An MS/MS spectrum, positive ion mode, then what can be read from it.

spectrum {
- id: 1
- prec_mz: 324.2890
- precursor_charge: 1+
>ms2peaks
62.0604  100 C2H8NO+
69.0705  7 C5H9+
81.0701  8 C6H9+
88.0393  28 C3H6NO2+
95.0861  9 C7H11+
95.8863  5
105.9662  5
117.8928  5
121.9134  5
123.0485  7
324.2904  18 C20H38NO2+ precursor
}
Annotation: Lipid: NAE 18:2 (C20H37NO2, [M+H]+). Observed at 7.0 min.

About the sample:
Sample origin: Mus musculus
MS platform: Q Exactive
Preparation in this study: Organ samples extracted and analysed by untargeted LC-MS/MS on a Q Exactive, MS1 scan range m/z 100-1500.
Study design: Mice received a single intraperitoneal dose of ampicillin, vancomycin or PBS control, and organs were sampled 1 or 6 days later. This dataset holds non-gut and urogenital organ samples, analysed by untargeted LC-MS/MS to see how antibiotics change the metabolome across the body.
Sample: material: lung; sex: female
Dataset: ABX 3D Mouse Plates 22-28
Keywords: 3DMouse
